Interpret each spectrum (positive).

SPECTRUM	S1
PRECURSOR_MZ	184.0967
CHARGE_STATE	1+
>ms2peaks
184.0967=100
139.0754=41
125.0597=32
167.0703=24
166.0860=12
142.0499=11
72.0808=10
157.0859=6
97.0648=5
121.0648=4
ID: Ion C9H14NO3+, likely [M+H]+ of C9H13NO3; structure open. tR 237 s.
Peak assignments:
184.0967: C9H14NO3+ precursor
167.0703: C9H11O3+
166.0860: C9H12NO2+
157.0859: C8H13O3+
142.0499: C6H8NO3+
139.0754: C8H11O2+
125.0597: C7H9O2+
121.0648: C8H9O+
97.0648: C6H9O+
72.0808: C4H10N+
Candidates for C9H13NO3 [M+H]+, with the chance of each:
15% 3-Aipta, CC(=O)C1=C(O)C(C(C)C)NC1=O
85% other

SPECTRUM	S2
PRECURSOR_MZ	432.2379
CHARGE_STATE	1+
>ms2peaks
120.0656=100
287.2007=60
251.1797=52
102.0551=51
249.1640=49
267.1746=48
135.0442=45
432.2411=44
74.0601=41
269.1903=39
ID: Tentative composition C24H34NO6+. tR 217 s.
Peak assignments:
432.2411: C24H34NO6+ precursor
287.2007: C19H27O2+
269.1903: C19H25O+
267.1746: C19H23O+
251.1797: C19H23+
249.1640: C19H21+
135.0442: C8H7O2+
120.0656: C4H10NO3+
102.0551: C4H8NO2+
74.0601: C3H8NO+

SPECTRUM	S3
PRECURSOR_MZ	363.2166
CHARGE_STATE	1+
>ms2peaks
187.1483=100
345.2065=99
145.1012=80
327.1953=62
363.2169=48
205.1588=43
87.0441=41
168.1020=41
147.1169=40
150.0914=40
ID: The ion is C21H31O5+. tR 242 s.
Peak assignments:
363.2169: C21H31O5+ precursor
345.2065: C21H29O4+
327.1953: C21H27O3+
205.1588: C14H21O+
187.1483: C14H19+
147.1169: C11H15+
145.1012: C11H13+
87.0441: C4H7O2+

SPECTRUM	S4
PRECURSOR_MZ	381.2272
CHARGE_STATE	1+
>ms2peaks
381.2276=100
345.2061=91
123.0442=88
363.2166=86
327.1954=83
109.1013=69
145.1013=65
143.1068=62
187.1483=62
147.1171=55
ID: The ion is C21H33O6+. Likely class: Prenol lipids. tR 206 s.
Peak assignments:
381.2276: C21H33O6+ precursor
363.2166: C21H31O5+
345.2061: C21H29O4+
327.1954: C21H27O3+
187.1483: C14H19+
147.1171: C11H15+
145.1013: C11H13+
143.1068: C8H15O2+
123.0442: C7H7O2+
109.1013: C8H13+

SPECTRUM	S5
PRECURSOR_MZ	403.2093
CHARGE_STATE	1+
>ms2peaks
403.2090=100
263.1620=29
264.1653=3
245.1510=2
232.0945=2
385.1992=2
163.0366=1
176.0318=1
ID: Ion C21H32NaO6+, likely [M+Na]+ of C21H32O6; structure open. tR 216 s.
Peak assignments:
403.2090: C21H32NaO6+ precursor
385.1992: C21H30NaO5+
263.1620: C14H24NaO3+
245.1510: C14H22NaO2+

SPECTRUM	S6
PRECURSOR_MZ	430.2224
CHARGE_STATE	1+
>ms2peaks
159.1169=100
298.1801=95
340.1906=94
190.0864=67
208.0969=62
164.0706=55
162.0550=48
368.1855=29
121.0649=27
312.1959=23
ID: The ion is C24H32NO6+. tR 222 s.
Peak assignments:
368.1855: C22H26NO4+
340.1906: C21H26NO3+
312.1959: C20H26NO2+
298.1801: C19H24NO2+
208.0969: C11H14NO3+
190.0864: C11H12NO2+
164.0706: C9H10NO2+
162.0550: C9H8NO2+
159.1169: C12H15+
121.0649: C8H9O+

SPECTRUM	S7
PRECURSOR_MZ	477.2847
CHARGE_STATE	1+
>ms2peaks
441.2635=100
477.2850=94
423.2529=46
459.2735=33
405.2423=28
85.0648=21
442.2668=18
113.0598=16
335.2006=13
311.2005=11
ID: The ion is C27H41O7+. tR 251 s.
Peak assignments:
477.2850: C27H41O7+ precursor
459.2735: C27H39O6+
441.2635: C27H37O5+
423.2529: C27H35O4+
405.2423: C27H33O3+
311.2005: C21H27O2+
113.0598: C6H9O2+
85.0648: C5H9O+

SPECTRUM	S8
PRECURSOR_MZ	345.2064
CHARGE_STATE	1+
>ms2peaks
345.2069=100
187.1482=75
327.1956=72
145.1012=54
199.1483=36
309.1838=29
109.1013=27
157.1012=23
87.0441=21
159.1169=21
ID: The ion is C21H29O4+. tR 220 s.
Peak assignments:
345.2069: C21H29O4+ precursor
327.1956: C21H27O3+
199.1483: C15H19+
187.1482: C14H19+
159.1169: C12H15+
157.1012: C12H13+
145.1012: C11H13+
109.1013: C8H13+
87.0441: C4H7O2+

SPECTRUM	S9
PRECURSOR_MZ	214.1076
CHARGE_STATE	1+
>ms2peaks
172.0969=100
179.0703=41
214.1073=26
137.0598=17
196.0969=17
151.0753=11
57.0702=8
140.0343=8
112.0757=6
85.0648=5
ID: Ion C10H16NO4+, likely [M+H]+ of C10H15NO4; structure open. tR 203 s.
Peak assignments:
214.1073: C10H16NO4+ precursor
196.0969: C10H14NO3+
179.0703: C10H11O3+
172.0969: C8H14NO3+
151.0753: C9H11O2+
140.0343: C6H6NO3+
137.0598: C8H9O2+
112.0757: C6H10NO+
85.0648: C5H9O+
57.0702: C4H9+

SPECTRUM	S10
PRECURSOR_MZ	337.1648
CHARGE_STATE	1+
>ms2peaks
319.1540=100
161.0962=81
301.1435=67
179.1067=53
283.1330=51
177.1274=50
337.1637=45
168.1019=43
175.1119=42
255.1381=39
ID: Ion C18H25O6+, likely [M+H]+ of C18H24O6; structure open. tR 223 s.
Peak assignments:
337.1637: C18H25O6+ precursor
319.1540: C18H23O5+
301.1435: C18H21O4+
283.1330: C18H19O3+
255.1381: C17H19O2+
179.1067: C11H15O2+
177.1274: C12H17O+
175.1119: C12H15O+
161.0962: C11H13O+
Candidates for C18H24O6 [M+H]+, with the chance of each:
5% Dihydrotetrodecamycin, CC1OC(=O)C2=C1OC1C(O)C3(O)CCCCC3C(C)(C2=O)C1C
3% CC(CCC(=O)O)C1=CCC2(C)OC3=C(CC12)C(=O)C(O)CC3O (in silico)
92% other

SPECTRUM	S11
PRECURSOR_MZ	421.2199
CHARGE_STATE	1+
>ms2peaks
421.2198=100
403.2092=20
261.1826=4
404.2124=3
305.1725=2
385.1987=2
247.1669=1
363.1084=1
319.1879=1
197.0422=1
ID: Ion C21H34NaO7+, likely [M+Na]+ of C21H34O7; structure open. tR 222 s.
Peak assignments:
421.2198: C21H34NaO7+ precursor
403.2092: C21H32NaO6+
319.1879: C17H28NaO4+
305.1725: C16H26NaO4+
261.1826: C15H26NaO2+
247.1669: C14H24NaO2+
197.0422: C7H10NaO5+

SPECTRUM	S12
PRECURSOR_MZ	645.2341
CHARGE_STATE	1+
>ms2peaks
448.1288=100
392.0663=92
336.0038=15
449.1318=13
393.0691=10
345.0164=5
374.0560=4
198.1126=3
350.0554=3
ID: No confident match or formula. tR 245 s.

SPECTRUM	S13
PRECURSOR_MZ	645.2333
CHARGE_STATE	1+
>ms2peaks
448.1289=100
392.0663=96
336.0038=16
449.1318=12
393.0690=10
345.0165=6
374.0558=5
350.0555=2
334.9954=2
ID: No annotation. tR 235 s.

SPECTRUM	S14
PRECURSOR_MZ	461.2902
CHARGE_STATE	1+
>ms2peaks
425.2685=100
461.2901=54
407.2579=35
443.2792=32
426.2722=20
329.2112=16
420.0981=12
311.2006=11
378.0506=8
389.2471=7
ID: The ion is C27H41O6+. Likely class: Steroids and steroid derivatives. tR 226 s.
Peak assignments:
461.2901: C27H41O6+ precursor
443.2792: C27H39O5+
425.2685: C27H37O4+
407.2579: C27H35O3+
389.2471: C27H33O2+
329.2112: C21H29O3+
311.2006: C21H27O2+

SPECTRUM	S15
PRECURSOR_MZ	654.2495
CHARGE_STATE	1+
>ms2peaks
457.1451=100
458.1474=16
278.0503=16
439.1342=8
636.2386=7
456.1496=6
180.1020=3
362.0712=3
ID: Best formula C28H34F3N7O8 as [M+H]+; not identified further. tR 246 s.
Peak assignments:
636.2386: C28H33F3N7O7+
278.0503: C8H7F3N5O3+

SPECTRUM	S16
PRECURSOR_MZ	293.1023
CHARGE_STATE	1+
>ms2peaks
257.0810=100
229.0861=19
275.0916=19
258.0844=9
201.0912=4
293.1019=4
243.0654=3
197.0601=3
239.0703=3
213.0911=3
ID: Level 2: Altenuene | C15H16O6 | [M+H]+ | C1C(O)C(O)C=C2c3cc(OC)cc(O)c3C(=O)OC12C. (Benzopyrans). tR 231 s.
Peak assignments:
293.1019: C15H17O6+ precursor
275.0916: C15H15O5+
257.0810: C15H13O4+
239.0703: C15H11O3+
229.0861: C14H13O3+
213.0911: C14H13O2+
201.0912: C13H13O2+
197.0601: C13H9O2+

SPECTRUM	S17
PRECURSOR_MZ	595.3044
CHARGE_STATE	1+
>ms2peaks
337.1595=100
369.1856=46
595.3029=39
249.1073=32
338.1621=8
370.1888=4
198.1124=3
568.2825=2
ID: Unassigned. tR 252 s.

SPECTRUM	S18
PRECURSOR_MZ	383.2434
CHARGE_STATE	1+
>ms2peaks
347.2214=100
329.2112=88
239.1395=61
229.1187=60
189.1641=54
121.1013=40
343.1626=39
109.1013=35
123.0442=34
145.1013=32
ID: Ion C21H35O6+, likely [M+H]+ of C21H34O6; structure open. Likely class: Prenol lipids. tR 220 s.
Peak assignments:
347.2214: C21H31O4+
329.2112: C21H29O3+
189.1641: C14H21+
145.1013: C11H13+
123.0442: C7H7O2+
121.1013: C9H13+
109.1013: C8H13+

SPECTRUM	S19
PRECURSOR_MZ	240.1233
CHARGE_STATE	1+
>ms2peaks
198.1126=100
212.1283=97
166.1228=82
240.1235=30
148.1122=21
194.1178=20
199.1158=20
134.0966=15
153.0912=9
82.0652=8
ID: The ion is C12H18NO4+. tR 211 s.
Peak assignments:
240.1235: C12H18NO4+ precursor
212.1283: C11H18NO3+
198.1126: C10H16NO3+
194.1178: C11H16NO2+
166.1228: C10H16NO+
153.0912: C9H13O2+
148.1122: C10H14N+
134.0966: C9H12N+
82.0652: C5H8N+

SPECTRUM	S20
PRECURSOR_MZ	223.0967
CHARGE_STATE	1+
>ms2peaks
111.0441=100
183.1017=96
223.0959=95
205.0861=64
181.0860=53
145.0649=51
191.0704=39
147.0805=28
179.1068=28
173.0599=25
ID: The ion is C12H15O4+. tR 218 s.
Peak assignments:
223.0959: C12H15O4+ precursor
205.0861: C12H13O3+
191.0704: C11H11O3+
181.0860: C10H13O3+
179.1068: C11H15O2+
173.0599: C11H9O2+
147.0805: C10H11O+
145.0649: C10H9O+
111.0441: C6H7O2+

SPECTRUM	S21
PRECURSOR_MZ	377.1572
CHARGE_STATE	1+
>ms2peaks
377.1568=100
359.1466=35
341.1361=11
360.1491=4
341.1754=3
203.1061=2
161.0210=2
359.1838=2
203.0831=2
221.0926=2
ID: Ion C18H26NaO7+, likely [M+Na]+ of C18H26O7; structure open. tR 218 s.
Peak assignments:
377.1568: C18H26NaO7+ precursor
359.1466: C18H24NaO6+
203.1061: C13H15O2+
161.0210: C7H6NaO3+

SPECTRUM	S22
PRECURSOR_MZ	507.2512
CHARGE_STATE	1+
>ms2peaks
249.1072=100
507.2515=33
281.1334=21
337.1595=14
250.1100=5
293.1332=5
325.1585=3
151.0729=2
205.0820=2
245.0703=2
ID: Not annotated. tR 207 s.

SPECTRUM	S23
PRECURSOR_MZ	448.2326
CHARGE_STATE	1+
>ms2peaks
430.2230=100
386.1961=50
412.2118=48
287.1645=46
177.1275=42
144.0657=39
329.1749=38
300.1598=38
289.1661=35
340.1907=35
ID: Ion C24H34NO7+, likely [M+H]+ of C24H33NO7; structure open. tR 223 s.
Peak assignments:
430.2230: C24H32NO6+
412.2118: C24H30NO5+
386.1961: C22H28NO5+
340.1907: C21H26NO3+
329.1749: C20H25O4+
300.1598: C18H22NO3+
287.1645: C18H23O3+
177.1275: C12H17O+
144.0657: C6H10NO3+

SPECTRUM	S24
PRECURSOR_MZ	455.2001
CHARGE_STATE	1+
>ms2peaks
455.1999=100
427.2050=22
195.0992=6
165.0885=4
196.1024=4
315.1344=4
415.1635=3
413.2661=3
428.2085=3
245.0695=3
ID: Not annotated. tR 207 s.

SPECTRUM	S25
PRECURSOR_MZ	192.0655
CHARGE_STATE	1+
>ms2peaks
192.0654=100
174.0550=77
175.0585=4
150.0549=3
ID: The ion is C10H10NO3+. tR 241 s.
Peak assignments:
192.0654: C10H10NO3+ precursor
174.0550: C10H8NO2+

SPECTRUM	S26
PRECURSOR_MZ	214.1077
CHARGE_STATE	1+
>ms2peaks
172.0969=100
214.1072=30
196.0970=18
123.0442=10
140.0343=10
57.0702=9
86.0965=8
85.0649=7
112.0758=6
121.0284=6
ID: Ion C10H16NO4+, likely [M+H]+ of C10H15NO4; structure open. tR 215 s.
Peak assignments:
214.1072: C10H16NO4+ precursor
196.0970: C10H14NO3+
172.0969: C8H14NO3+
140.0343: C6H6NO3+
123.0442: C7H7O2+
121.0284: C7H5O2+
112.0758: C6H10NO+
86.0965: C5H12N+
85.0649: C5H9O+
57.0702: C4H9+

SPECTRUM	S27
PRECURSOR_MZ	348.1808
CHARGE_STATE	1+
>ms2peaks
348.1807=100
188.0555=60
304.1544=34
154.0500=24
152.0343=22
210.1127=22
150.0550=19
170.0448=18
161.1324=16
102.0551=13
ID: Ion C19H26NO5+, likely [M+H]+ of C19H25NO5; structure open. tR 204 s.
Peak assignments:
348.1807: C19H26NO5+ precursor
304.1544: C17H22NO4+
210.1127: C11H16NO3+
188.0555: C7H10NO5+
170.0448: C7H8NO4+
161.1324: C12H17+
154.0500: C7H8NO3+
152.0343: C7H6NO3+
150.0550: C8H8NO2+
102.0551: C4H8NO2+

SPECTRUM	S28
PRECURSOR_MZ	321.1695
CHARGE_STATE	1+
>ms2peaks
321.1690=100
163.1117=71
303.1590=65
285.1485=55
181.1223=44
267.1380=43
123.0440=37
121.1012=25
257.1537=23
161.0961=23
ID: Ion C18H25O5+; neutral C18H24O5, RDBE 7; structure open. tR 239 s.
Peak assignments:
321.1690: C18H25O5+ precursor
303.1590: C18H23O4+
285.1485: C18H21O3+
267.1380: C18H19O2+
257.1537: C17H21O2+
181.1223: C11H17O2+
163.1117: C11H15O+
161.0961: C11H13O+
123.0440: C7H7O2+
121.1012: C9H13+

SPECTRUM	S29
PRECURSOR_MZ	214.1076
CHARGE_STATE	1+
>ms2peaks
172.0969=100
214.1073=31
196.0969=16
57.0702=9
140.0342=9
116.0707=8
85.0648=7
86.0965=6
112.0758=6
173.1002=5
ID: Ion C10H16NO4+, likely [M+H]+ of C10H15NO4; structure open. tR 226 s.
Peak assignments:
214.1073: C10H16NO4+ precursor
196.0969: C10H14NO3+
172.0969: C8H14NO3+
140.0342: C6H6NO3+
116.0707: C5H10NO2+
112.0758: C6H10NO+
86.0965: C5H12N+
85.0648: C5H9O+
57.0702: C4H9+

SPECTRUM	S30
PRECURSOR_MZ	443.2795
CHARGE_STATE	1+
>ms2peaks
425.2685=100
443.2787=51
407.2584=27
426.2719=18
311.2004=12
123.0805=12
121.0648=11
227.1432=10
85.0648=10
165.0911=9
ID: The ion is C27H39O5+. tR 248 s.
Peak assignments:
443.2787: C27H39O5+ precursor
425.2685: C27H37O4+
407.2584: C27H35O3+
311.2004: C21H27O2+
227.1432: C16H19O+
165.0911: C10H13O2+
123.0805: C8H11O+
121.0648: C8H9O+
85.0648: C5H9O+

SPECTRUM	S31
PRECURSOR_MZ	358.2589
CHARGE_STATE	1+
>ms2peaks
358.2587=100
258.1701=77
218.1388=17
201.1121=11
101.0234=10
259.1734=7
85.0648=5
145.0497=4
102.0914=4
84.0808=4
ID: Ion C19H36NO5+, likely [M+H]+ of C19H35NO5; structure open. tR 222 s.
Peak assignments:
358.2587: C19H36NO5+ precursor
258.1701: C13H24NO4+
218.1388: C10H20NO4+
201.1121: C10H17O4+
145.0497: C6H9O4+
102.0914: C5H12NO+
101.0234: C4H5O3+
85.0648: C5H9O+
84.0808: C5H10N+
Candidates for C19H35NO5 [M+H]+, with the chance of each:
20% CCCCOC(=O)CCC(=O)OCCN1C(C)(C)CC(O)CC1(C)C (in silico)
3% CC(C)COC(=O)CCC(=O)OCCN1C(C)(C)CC(O)CC1(C)C (in silico)
77% other

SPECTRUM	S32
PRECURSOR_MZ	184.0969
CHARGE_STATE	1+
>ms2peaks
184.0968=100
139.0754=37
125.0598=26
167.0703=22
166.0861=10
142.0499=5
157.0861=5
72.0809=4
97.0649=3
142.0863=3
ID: Ion C9H14NO3+, likely [M+H]+ of C9H13NO3; structure open. tR 247 s.
Peak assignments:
184.0968: C9H14NO3+ precursor
167.0703: C9H11O3+
166.0861: C9H12NO2+
157.0861: C8H13O3+
142.0863: C7H12NO2+
142.0499: C6H8NO3+
139.0754: C8H11O2+
125.0598: C7H9O2+
97.0649: C6H9O+
72.0809: C4H10N+
Candidates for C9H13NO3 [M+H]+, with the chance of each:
15% 3-Aipta, CC(=O)C1=C(O)C(C(C)C)NC1=O
85% other

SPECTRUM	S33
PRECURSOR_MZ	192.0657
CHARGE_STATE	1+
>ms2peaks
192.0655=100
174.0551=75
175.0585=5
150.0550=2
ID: The ion is C10H10NO3+. tR 252 s.
Peak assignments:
192.0655: C10H10NO3+ precursor
174.0551: C10H8NO2+

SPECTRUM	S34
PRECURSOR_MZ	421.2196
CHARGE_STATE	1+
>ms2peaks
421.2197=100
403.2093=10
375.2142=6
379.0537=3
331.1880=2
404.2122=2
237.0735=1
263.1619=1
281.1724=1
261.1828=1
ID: Ion C21H34NaO7+, likely [M+Na]+ of C21H34O7; structure open. tR 206 s.
Peak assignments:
421.2197: C21H34NaO7+ precursor
403.2093: C21H32NaO6+
375.2142: C20H32NaO5+
331.1880: C18H28NaO4+
281.1724: C14H26NaO4+
263.1619: C14H24NaO3+
261.1828: C15H26NaO2+
237.0735: C10H14NaO5+

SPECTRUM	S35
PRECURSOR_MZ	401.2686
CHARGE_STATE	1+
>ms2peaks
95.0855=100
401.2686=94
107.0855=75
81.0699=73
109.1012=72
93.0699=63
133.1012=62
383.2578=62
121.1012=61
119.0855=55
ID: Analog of terpestacin (CC1=CCC2(C)C(=O)C(=O)C(=C(C)CO)C2CCC(C)C(O)CCC(C)=CCC1); mass difference -2.0157, -H2. Ion C25H37O4+, neutral C25H36O4. Most simply two fewer hydrogens (one more ring or double bond), position undetermined. The scaffold is a hypothesis. tR 242 s.
Peak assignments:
401.2686: C25H37O4+ precursor
383.2578: C25H35O3+
133.1012: C10H13+
121.1012: C9H13+
119.0855: C9H11+
109.1012: C8H13+
107.0855: C8H11+
95.0855: C7H11+
93.0699: C7H9+
81.0699: C6H9+

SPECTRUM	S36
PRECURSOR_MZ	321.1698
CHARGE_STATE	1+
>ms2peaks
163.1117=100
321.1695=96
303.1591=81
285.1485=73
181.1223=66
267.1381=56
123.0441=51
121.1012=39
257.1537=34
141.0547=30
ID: The ion is C18H25O5+. tR 229 s.
Peak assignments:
321.1695: C18H25O5+ precursor
303.1591: C18H23O4+
285.1485: C18H21O3+
267.1381: C18H19O2+
257.1537: C17H21O2+
181.1223: C11H17O2+
163.1117: C11H15O+
141.0547: C7H9O3+
123.0441: C7H7O2+
121.1012: C9H13+

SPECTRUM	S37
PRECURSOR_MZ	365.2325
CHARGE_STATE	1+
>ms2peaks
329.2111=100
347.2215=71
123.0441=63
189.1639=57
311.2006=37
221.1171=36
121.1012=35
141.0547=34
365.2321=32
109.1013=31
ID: The ion is C21H33O5+. tR 229 s.
Peak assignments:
365.2321: C21H33O5+ precursor
347.2215: C21H31O4+
329.2111: C21H29O3+
311.2006: C21H27O2+
221.1171: C13H17O3+
189.1639: C14H21+
141.0547: C7H9O3+
123.0441: C7H7O2+
121.1012: C9H13+
109.1013: C8H13+

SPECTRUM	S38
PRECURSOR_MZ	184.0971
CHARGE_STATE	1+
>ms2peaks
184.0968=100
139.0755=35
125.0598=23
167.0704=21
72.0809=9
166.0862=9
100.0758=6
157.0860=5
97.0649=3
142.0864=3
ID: Ion C9H14NO3+, likely [M+H]+ of C9H13NO3; structure open. tR 226 s.
Peak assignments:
184.0968: C9H14NO3+ precursor
167.0704: C9H11O3+
166.0862: C9H12NO2+
157.0860: C8H13O3+
142.0864: C7H12NO2+
139.0755: C8H11O2+
125.0598: C7H9O2+
100.0758: C5H10NO+
97.0649: C6H9O+
72.0809: C4H10N+
Candidates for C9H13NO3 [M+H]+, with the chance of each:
15% 3-Aipta, CC(=O)C1=C(O)C(C(C)C)NC1=O
85% other

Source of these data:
Organism or sample type: Alternaria
Instrument: Q Exactive
This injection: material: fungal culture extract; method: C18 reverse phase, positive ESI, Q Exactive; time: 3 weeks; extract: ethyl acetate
Study: Chemical and Genetic Fungal Diversity
Tags: LCMS, ALTERNARIA
Accession: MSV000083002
